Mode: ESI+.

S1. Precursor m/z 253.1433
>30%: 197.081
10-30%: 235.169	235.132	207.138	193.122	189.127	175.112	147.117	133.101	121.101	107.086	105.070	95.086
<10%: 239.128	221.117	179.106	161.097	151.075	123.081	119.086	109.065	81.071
Ion C14H21O4+, likely [M+H]+ of C14H20O4; structure open. Confidence 0.85. Retention time: 9.2 min.
Peaks:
m/z 81.071 C6H9+
m/z 95.086 C7H11+
m/z 105.070 C8H9+
m/z 107.086 C8H11+
m/z 109.065 C7H9O+
m/z 119.086 C9H11+
m/z 123.081 C8H11O+
m/z 147.117 C11H15+
m/z 151.075 C9H11O2+
m/z 175.112 C12H15O+ (C2H6O3 lost)
m/z 179.106 C11H15O2+ (C3H6O2 lost)
m/z 189.127 C13H17O+ (CH2O2 + H2O lost)
m/z 193.122 C12H17O2+ (C2H4O2 lost)
m/z 197.081 C10H13O4+ (C4H8 lost)
m/z 207.138 C13H19O2+ (CH2O2 lost)
m/z 221.117 C13H17O3+ (CH4O lost)
m/z 239.128 C13H19O4+ (CH2 lost)

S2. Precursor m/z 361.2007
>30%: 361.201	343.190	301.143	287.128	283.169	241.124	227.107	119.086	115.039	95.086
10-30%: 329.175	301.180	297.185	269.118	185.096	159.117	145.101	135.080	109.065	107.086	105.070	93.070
The ion is C21H29O5+. Confidence 0.99. Retention time: 9.2 min.
Peaks:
m/z 93.070 C7H9+
m/z 95.086 C7H11+
m/z 105.070 C8H9+
m/z 107.086 C8H11+
m/z 109.065 C7H9O+
m/z 115.039 C5H7O3+
m/z 119.086 C9H11+
m/z 135.080 C9H11O+
m/z 185.096 C13H13O+
m/z 227.107 C15H15O2+
m/z 241.124 C16H17O2+
m/z 283.169 C19H23O2+ (C2H6O3 lost)
m/z 287.128 C17H19O4+ (C4H10O lost)
m/z 297.185 C20H25O2+ (CH2O2 + H2O lost)
m/z 301.143 C18H21O4+ (C3H8O lost)
m/z 301.180 C19H25O3+ (C2H4O2 lost)
m/z 329.175 C20H25O4+ (CH4O lost)
m/z 343.190 C21H27O4+ (H2O lost)
m/z 361.201 C21H29O5+ precursor

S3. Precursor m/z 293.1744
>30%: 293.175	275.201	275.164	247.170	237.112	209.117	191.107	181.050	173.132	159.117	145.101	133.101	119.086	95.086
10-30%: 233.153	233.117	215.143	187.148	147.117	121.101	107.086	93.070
The ion is C17H25O4+. Confidence 1.00. Retention time: 9.2 min.
Peaks:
m/z 93.070 C7H9+
m/z 95.086 C7H11+
m/z 107.086 C8H11+
m/z 119.086 C9H11+
m/z 147.117 C11H15+
m/z 173.132 C13H17+
m/z 181.050 C9H9O4+
m/z 187.148 C14H19+
m/z 191.107 C12H15O2+
m/z 209.117 C12H17O3+ (C5H8O lost)
m/z 215.143 C15H19O+ (C2H6O3 lost)
m/z 233.117 C14H17O3+ (C3H8O lost)
m/z 233.153 C15H21O2+ (C2H4O2 lost)
m/z 237.112 C13H17O4+ (C4H8 lost)
m/z 247.170 C16H23O2+ (CH2O2 lost)
m/z 275.164 C17H23O3+ (H2O lost)
m/z 293.175 C17H25O4+ precursor

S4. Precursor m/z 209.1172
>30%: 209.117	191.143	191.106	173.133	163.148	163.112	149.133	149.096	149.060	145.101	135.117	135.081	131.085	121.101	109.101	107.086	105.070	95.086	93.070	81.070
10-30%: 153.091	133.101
The ion is C12H17O3+. Confidence 1.00. Retention time: 9.3 min.
Peaks:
m/z 81.070 C6H9+
m/z 93.070 C7H9+
m/z 95.086 C7H11+
m/z 105.070 C8H9+
m/z 107.086 C8H11+
m/z 109.101 C8H13+
m/z 131.085 C10H11+ (C2H6O3 lost)
m/z 135.081 C9H11O+ (C3H6O2 lost)
m/z 135.117 C10H15+ (C2H2O3 lost)
m/z 149.060 C9H9O2+ (C3H8O lost)
m/z 149.096 C10H13O+ (C2H4O2 lost)
m/z 153.091 C9H13O2+ (C3H4O lost)
m/z 163.112 C11H15O+ (CH2O2 lost)
m/z 191.106 C12H15O2+ (H2O lost)
m/z 209.117 C12H17O3+ precursor

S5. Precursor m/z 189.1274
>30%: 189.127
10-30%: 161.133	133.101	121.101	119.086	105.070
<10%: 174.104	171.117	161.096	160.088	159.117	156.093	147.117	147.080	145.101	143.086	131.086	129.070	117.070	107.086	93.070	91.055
The ion is C13H17O+. Confidence 1.00. Retention time: 9.3 min.
Peaks:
m/z 91.055 C7H7+ (C6H10O lost)
m/z 93.070 C7H9+ (C6H8O lost)
m/z 105.070 C8H9+ (C5H8O lost)
m/z 107.086 C8H11+ (C5H6O lost)
m/z 117.070 C9H9+ (C4H8O lost)
m/z 119.086 C9H11+ (C4H6O lost)
m/z 129.070 C10H9+ (C3H8O lost)
m/z 131.086 C10H11+ (C3H6O lost)
m/z 143.086 C11H11+ (C2H6O lost)
m/z 147.080 C10H11O+ (C3H6 lost)
m/z 147.117 C11H15+ (C2H2O lost)
m/z 156.093 C12H12+•
m/z 161.133 C12H17+ (CO lost)
m/z 171.117 C13H15+ (H2O lost)
m/z 174.104 C12H14O+•
m/z 189.127 C13H17O+ precursor

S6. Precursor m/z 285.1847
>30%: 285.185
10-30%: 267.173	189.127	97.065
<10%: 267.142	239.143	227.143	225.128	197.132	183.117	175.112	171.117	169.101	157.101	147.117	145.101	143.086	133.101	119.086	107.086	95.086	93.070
The ion is C19H25O2+. Confidence 1.00. Retention time: 9.3 min.
Peaks:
m/z 93.070 C7H9+
m/z 95.086 C7H11+
m/z 97.065 C6H9O+
m/z 107.086 C8H11+
m/z 119.086 C9H11+
m/z 143.086 C11H11+
m/z 147.117 C11H15+
m/z 169.101 C13H13+
m/z 171.117 C13H15+
m/z 175.112 C12H15O+
m/z 183.117 C14H15+
m/z 189.127 C13H17O+ (C6H8O lost)
m/z 197.132 C15H17+ (C4H8O2 lost)
m/z 225.128 C16H17O+ (C3H8O lost)
m/z 227.143 C16H19O+ (C3H6O lost)
m/z 239.143 C17H19O+ (C2H6O lost)
m/z 285.185 C19H25O2+ precursor

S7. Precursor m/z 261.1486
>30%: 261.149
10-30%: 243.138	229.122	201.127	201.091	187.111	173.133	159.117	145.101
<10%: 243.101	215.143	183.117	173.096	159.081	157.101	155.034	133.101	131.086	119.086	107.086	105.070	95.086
The ion is C16H21O3+. Confidence 1.00. Retention time: 9.3 min.
Peaks:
m/z 95.086 C7H11+
m/z 105.070 C8H9+
m/z 107.086 C8H11+
m/z 119.086 C9H11+
m/z 131.086 C10H11+
m/z 159.081 C11H11O+
m/z 173.133 C13H17+ (C3H4O3 lost)
m/z 183.117 C14H15+ (C2H6O3 lost)
m/z 187.111 C13H15O+ (C3H6O2 lost)
m/z 201.091 C13H13O2+ (C3H8O lost)
m/z 201.127 C14H17O+ (C2H4O2 lost)
m/z 215.143 C15H19O+ (CH2O2 lost)
m/z 243.138 C16H19O2+ (H2O lost)
m/z 261.149 C16H21O3+ precursor

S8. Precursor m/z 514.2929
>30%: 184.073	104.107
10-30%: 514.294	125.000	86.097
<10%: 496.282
[M+H]+ of LPC 18:5, C26H44NO7P (rule-based lipid annotation). Retention time: 9.4 min.
Peaks:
m/z 86.097 C5H12N+
m/z 104.107 C5H14NO+
m/z 125.000 C2H6O4P+
m/z 184.073 C5H15NO4P+
m/z 496.282 C26H43NO6P+ (H2O lost)
m/z 514.294 C26H45NO7P+ precursor

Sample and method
Source given for the study: environmental samples
Instrument: Q Exactive
Preparation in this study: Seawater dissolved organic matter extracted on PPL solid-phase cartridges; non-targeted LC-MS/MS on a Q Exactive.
Extract: PPL solid-phase extraction
Material: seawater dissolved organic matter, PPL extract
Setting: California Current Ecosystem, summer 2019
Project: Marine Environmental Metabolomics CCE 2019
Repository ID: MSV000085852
